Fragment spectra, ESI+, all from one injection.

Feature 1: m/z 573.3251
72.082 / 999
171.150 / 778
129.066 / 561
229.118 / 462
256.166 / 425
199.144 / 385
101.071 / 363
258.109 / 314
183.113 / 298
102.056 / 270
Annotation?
Likely formula C25H44N6O9 ([M+H]+, ion C25H45N6O9+). Class: Carboxylic acids and derivatives. (p = 0.97). RT 2.3 min.
Annotated peaks: 258.109 C10H16N3O5+ | 256.166 C12H22N3O3+ | 229.118 C10H17N2O4+ | 199.144 C10H19N2O2+ | 183.113 C9H15N2O2+ | 171.150 C9H19N2O+ | 129.066 C5H9N2O2+ | 102.056 C4H8NO2+ | 101.071 C4H9N2O+ | 72.082 C4H10N+

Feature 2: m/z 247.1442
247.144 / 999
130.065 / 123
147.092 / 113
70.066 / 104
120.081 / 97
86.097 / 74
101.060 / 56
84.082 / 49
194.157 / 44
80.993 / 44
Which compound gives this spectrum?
Best ion formula, uncertain: C14H19N2O2+. (p = 0.82). RT 2.4 min.
Annotated peaks: 247.144 precursor | 147.092 C9H11N2+ | 130.065 C9H8N+ | 120.081 C8H10N+ | 101.060 C5H9O2+ | 86.097 C5H12N+ | 84.082 C5H10N+ | 70.066 C4H8N+

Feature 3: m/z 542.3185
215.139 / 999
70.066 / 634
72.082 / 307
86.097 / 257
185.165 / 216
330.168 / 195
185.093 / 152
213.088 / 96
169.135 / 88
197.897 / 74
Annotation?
Likely formula C25H43N5O8 ([M+H]+, ion C25H44N5O8+). Class: Polypeptides. (p = 0.99). RT 2.7 min.
Chance of each structure for C25H43N5O8 [M+H]+: CCC(C)C(NC(=O)C(N)C(C)C)C(=O)NC(CC(=O)O)C(=O)N1CCCC1C(=O)NC(C(=O)O)C(C)C (in silico): 6% | CC(C)CC(NC(=O)C(N)C(C)C)C(=O)NC(CC(=O)O)C(=O)N1CCCC1C(=O)NC(C(=O)O)C(C)C (in silico): 4% | none of these: 90%
Annotated peaks: 330.168 C14H24N3O6+ | 215.139 C10H19N2O3+ | 213.088 C9H13N2O4+ | 185.165 C10H21N2O+ | 185.093 C8H13N2O3+ | 169.135 C9H17N2O+ | 86.097 C5H12N+ | 72.082 C4H10N+ | 70.066 C4H8N+

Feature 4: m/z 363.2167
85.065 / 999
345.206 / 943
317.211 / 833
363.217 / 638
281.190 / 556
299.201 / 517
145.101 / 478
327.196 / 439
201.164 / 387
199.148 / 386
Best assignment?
The ion is C21H31O5+. Class: Steroids and steroid derivatives. (p = 0.93). RT 2.9 min.
Annotated peaks: 363.217 precursor | 345.206 C21H29O4+ | 327.196 C21H27O3+ | 317.211 C20H29O3+ | 299.201 C20H27O2+ | 281.190 C20H25O+ | 201.164 C15H21+ | 199.148 C15H19+ | 145.101 C11H13+ | 85.065 C5H9O+

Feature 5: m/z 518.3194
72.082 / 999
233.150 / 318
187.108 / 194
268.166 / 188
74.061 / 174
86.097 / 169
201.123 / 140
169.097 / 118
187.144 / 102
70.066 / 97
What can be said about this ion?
The ion is C23H44N5O8+. Class: Carboxylic acids and derivatives. (p = 0.99). RT 2.9 min.
Annotated peaks: 268.166 C13H22N3O3+ | 233.150 C10H21N2O4+ | 187.144 C9H19N2O2+ | 187.108 C8H15N2O3+ | 169.097 C8H13N2O2+ | 86.097 C5H12N+ | 74.061 C3H8NO+ | 72.082 C4H10N+ | 70.066 C4H8N+

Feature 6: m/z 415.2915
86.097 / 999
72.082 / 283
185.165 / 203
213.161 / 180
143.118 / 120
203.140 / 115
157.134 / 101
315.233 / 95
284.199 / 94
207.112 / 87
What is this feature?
Likely formula C20H38N4O5 ([M+H]+, ion C20H39N4O5+). Class: Polypeptides. (p = 0.95). RT 3.0 min.
Annotated peaks: 213.161 C11H21N2O2+ | 203.140 C9H19N2O3+ | 185.165 C10H21N2O+ | 157.134 C8H17N2O+ | 143.118 C7H15N2O+ | 86.097 C5H12N+ | 72.082 C4H10N+

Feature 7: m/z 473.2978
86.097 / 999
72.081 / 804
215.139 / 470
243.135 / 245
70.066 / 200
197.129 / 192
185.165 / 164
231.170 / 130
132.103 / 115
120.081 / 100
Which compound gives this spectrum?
Likely formula C22H40N4O7 ([M+H]+, ion C22H41N4O7+). (p = 0.97). RT 3.0 min.
Annotated peaks: 243.135 C11H19N2O4+ | 231.170 C11H23N2O3+ | 215.139 C10H19N2O3+ | 197.129 C10H17N2O2+ | 185.165 C10H21N2O+ | 132.103 C6H14NO2+ | 120.081 C8H10N+ | 86.097 C5H12N+ | 72.081 C4H10N+ | 70.066 C4H8N+

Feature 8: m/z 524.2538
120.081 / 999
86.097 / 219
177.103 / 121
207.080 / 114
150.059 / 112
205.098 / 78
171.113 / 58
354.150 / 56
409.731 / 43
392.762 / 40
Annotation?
Likely formula C24H37N5O6S ([M+H]+, ion C24H38N5O6S+). Class: Polypeptides. (p = 0.94). RT 3.2 min.
Annotated peaks: 354.150 C16H24N3O4S+ | 205.098 C11H13N2O2+ | 177.103 C10H13N2O+ | 171.113 C8H15N2O2+ | 150.059 C5H12NO2S+ | 120.081 C8H10N+ | 86.097 C5H12N+

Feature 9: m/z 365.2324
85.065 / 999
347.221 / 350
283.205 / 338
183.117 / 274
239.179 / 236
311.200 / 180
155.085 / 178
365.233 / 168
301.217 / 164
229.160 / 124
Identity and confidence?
The ion is C21H33O5+. (p = 0.97). RT 3.3 min.
Chance of each structure for C21H32O5 [M+H]+: CC(=O)C1CCC2C3CC(=O)C4(O)CC(O)C(O)CC4(C)C3CCC12C: 10% | CC(=O)C1CCC2C3COC(=O)C4CC(O)C(O)CC4(C)C3CCC12C: 8% | none of these: 82%
Annotated peaks: 365.233 precursor | 347.221 C21H31O4+ | 311.200 C21H27O2+ | 301.217 C20H29O2+ | 283.205 C20H27O+ | 239.179 C18H23+ | 229.160 C16H21O+ | 183.117 C14H15+ | 155.085 C12H11+ | 85.065 C5H9O+

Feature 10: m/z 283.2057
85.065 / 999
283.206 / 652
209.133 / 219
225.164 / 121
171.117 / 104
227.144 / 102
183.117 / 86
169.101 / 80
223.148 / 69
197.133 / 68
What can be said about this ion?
The ion is C20H27O+. (p = 1.00). RT 3.3 min.
Annotated peaks: 283.206 precursor | 227.144 C16H19O+ | 225.164 C17H21+ | 223.148 C17H19+ | 209.133 C16H17+ | 197.133 C15H17+ | 183.117 C14H15+ | 171.117 C13H15+ | 169.101 C13H13+ | 85.065 C5H9O+

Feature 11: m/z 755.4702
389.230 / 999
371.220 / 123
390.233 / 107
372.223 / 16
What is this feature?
The ion is C42H68NaO10+. Class: Fatty Acyls. (p = 0.95). RT 3.3 min.
Annotated peaks: 389.230 C21H34NaO5+ | 371.220 C21H32NaO4+

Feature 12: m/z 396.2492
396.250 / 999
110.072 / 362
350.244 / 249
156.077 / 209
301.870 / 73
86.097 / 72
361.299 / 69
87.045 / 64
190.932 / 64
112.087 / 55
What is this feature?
Likely formula C20H33N3O5 ([M+H]+, ion C20H34N3O5+). (p = 0.93). RT 3.4 min.
Chance of each structure for C20H33N3O5 [M+H]+: O=C(O)CCCCCCCCCCCCC(=O)NC(Cc1cnc[nH]1)C(=O)O (in silico): 20% | none of these: 80%
Annotated peaks: 396.250 precursor | 350.244 C19H32N3O3+ | 156.077 C6H10N3O2+ | 112.087 C5H10N3+ | 110.072 C5H8N3+ | 87.045 C4H7O2+ | 86.097 C5H12N+

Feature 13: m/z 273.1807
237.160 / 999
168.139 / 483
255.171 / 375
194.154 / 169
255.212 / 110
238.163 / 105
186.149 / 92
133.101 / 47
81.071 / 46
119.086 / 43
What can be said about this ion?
Likely formula C13H24N2O4 ([M+H]+, ion C13H25N2O4+). Class: Fatty Acyls. (p = 0.87). RT 3.5 min.
Annotated peaks: 255.171 C13H23N2O3+ | 237.160 C13H21N2O2+ | 194.154 C12H20NO+ | 186.149 C10H20NO2+ | 168.139 C10H18NO+ | 133.101 C10H13+ | 119.086 C9H11+ | 81.071 C6H9+

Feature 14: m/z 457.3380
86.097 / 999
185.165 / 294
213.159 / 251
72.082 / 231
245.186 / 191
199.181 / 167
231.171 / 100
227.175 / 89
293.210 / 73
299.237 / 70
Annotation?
Likely formula C23H44N4O5 ([M+H]+, ion C23H45N4O5+). (p = 0.97). RT 3.5 min.
Annotated peaks: 299.237 C21H31O+ | 245.186 C12H25N2O3+ | 231.171 C11H23N2O3+ | 227.175 C12H23N2O2+ | 199.181 C11H23N2O+ | 185.165 C10H21N2O+ | 86.097 C5H12N+ | 72.082 C4H10N+

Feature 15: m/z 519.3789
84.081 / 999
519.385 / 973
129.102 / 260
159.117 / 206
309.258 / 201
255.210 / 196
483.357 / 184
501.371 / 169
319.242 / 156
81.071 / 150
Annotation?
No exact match. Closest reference: Lys-HDCA, CC(CCC(=O)NC(CCCCN)C(=O)O)C1CCC2C3CC(O)C4CC(O)CCC4(C)C3CCC12C ([M+H]+ 521.3949), shifted by -2.0157 (-H2). 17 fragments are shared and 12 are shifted. Ion C30H51N2O5+, neutral C30H50N2O5. The formula is firmer than the structure. RT 4.0 min.
Annotated peaks: 519.385 precursor | 501.371 C30H49N2O4+ | 159.117 C12H15+ | 129.102 C6H13N2O+ | 84.081 C5H10N+ | 81.071 C6H9+

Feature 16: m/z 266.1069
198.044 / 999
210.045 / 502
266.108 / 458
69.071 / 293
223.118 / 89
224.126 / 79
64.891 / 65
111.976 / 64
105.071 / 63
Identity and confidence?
Likely formula C11H15N5OS ([M+H]+, ion C11H16N5OS+). Class: Imidazopyrimidines. (p = 0.95). RT 4.4 min.
Chance of each structure for C11H15N5OS [M+H]+: CSc1nc(NCC=C(C)C)c2[nH]c(=O)[nH]c2n1 (in silico): 14% | none of these: 86%
Annotated peaks: 266.108 precursor | 210.045 C7H8N5OS+ | 198.044 C6H8N5OS+ | 105.071 C8H9+ | 69.071 C5H9+

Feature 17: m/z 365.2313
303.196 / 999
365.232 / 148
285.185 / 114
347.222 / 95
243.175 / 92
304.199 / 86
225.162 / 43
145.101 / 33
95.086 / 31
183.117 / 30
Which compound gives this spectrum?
Precursor ion composition C21H33O5+; no structure assigned. RT 4.5 min.
Annotated peaks: 365.232 precursor | 347.222 C21H31O4+ | 303.196 C19H27O3+ | 285.185 C19H25O2+ | 243.175 C17H23O+

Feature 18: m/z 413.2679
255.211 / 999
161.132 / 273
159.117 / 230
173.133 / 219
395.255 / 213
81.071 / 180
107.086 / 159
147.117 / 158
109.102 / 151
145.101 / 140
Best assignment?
The ion is C26H37O4+. Class: Steroids and steroid derivatives. (p = 0.97). RT 4.8 min.
Annotated peaks: 255.211 C19H27+ | 173.133 C13H17+ | 161.132 C12H17+ | 159.117 C12H15+ | 147.117 C11H15+ | 145.101 C11H13+ | 109.102 C8H13+ | 107.086 C8H11+ | 81.071 C6H9+

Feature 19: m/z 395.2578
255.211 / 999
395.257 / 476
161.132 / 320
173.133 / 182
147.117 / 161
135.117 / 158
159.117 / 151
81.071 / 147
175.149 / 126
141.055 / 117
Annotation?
The ion is C26H35O3+. This ion alone may not settle the call. (p = 0.94). RT 4.8 min.
Annotated peaks: 395.257 precursor | 255.211 C19H27+ | 175.149 C13H19+ | 173.133 C13H17+ | 161.132 C12H17+ | 159.117 C12H15+ | 147.117 C11H15+ | 141.055 C7H9O3+ | 135.117 C10H15+ | 81.071 C6H9+

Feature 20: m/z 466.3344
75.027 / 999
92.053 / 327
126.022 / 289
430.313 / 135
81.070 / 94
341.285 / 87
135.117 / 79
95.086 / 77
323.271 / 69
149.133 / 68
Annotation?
Likely formula C27H47NO3S ([M+H]+, ion C27H48NO3S+). (p = 0.96). RT 5.2 min.
Chance of each structure for C27H47NO3S [M+H]+: CSCCNC(=O)CCC(C)C1CCC2C3C(O)CC4CC(O)CCC4(C)C3CCC12C: 23% | CSCCNC(=O)CCC(C)C1CCC2C3CC(O)C4CC(O)CCC4(C)C3CCC12C (in silico): 6% | CSCCNC(=O)CCC(C)C1CCC2C3CCC4CC(O)CCC4(C)C3CC(O)C12C: 5% | none of these: 66%
Annotated peaks: 430.313 C27H44NOS+ | 341.285 C24H37O+ | 149.133 C11H17+ | 135.117 C10H15+ | 126.022 C2H8NO3S+ | 95.086 C7H11+ | 92.053 C3H10NS+ | 81.070 C6H9+ | 75.027 C3H7S+

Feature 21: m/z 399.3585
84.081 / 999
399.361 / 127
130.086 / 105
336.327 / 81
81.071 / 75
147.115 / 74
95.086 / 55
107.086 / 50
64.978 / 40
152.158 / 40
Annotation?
5-amino-2-(octadecanoylamino)pentanoic acid, CCCCCCCCCCCCCCCCCC(=O)NC(CCCN)C(=O)O or a close isomer (C23H46N2O3, [M+H]+). Class: Carboxylic acids and derivatives. (p = 0.90). RT 6.4 min.
Annotated peaks: 399.361 precursor | 336.327 C22H42NO+ | 130.086 C6H12NO2+ | 107.086 C8H11+ | 95.086 C7H11+ | 84.081 C5H10N+ | 81.071 C6H9+

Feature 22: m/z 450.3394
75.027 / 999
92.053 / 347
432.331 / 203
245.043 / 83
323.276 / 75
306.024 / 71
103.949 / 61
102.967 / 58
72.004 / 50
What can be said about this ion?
Likely formula C27H47NO2S ([M+H]+, ion C27H48NO2S+). Class: Steroids and steroid derivatives. (p = 0.94). RT 6.9 min.
Chance of each structure for C27H47NO2S [M+H]+: CSCCNC(=O)CCC(C)C1CCC2C3CCC4CC(O)CCC4(C)C3CCC12C (in silico): 21% | none of these: 79%
Annotated peaks: 432.331 C27H46NOS+ | 323.276 C24H35+ | 92.053 C3H10NS+ | 75.027 C3H7S+

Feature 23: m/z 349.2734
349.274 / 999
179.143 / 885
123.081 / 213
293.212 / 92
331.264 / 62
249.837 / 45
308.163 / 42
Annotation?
The ion is C22H37O3+. (p = 0.99). RT 7.0 min.
Annotated peaks: 349.274 precursor | 331.264 C22H35O2+ | 293.212 C18H29O3+ | 179.143 C12H19O+ | 123.081 C8H11O+

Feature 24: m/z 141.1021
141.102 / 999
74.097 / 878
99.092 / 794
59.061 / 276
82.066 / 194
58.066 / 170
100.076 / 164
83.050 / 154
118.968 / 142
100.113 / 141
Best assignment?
The ion is C7H13N2O+. (p = 1.00). RT 11.8 min.
Annotated peaks: 141.102 precursor | 100.076 C5H10NO+ | 99.092 C5H11N2+ | 83.050 C5H7O+ | 82.066 C5H8N+ | 74.097 C4H12N+ | 59.061 C2H7N2+ | 58.066 C3H8N+

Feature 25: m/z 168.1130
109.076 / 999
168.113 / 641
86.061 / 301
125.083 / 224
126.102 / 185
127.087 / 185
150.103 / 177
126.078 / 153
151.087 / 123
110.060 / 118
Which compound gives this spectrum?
Likely formula C8H13N3O ([M+H]+, ion C8H14N3O+). (p = 0.85). RT 11.8 min.
Annotated peaks: 168.113 precursor | 151.087 C8H11N2O+ | 150.103 C8H12N3+ | 127.087 C6H11N2O+ | 126.102 C6H12N3+ | 110.060 C6H8NO+ | 109.076 C6H9N2+ | 86.061 C4H8NO+

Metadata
Organism or sample type: Rattus norvegicus
MS platform: Q Exactive
Study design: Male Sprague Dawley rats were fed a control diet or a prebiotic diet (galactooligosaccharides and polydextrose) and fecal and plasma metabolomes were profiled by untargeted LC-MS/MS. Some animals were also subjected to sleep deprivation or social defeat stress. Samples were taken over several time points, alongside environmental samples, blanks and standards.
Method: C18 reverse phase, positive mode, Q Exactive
Material: feces
Sleep: sleep deprivation
Latitude and longitude as deposited: 42.06 N, 87.67 W
Extract: methanol-water methanol-water (1:1)
Time: time point 4
Treatment: prebiotic diet (GOS and polydextrose)
Strain: Sprague Dawley
Study: ONR Primary - Stool and Plasma
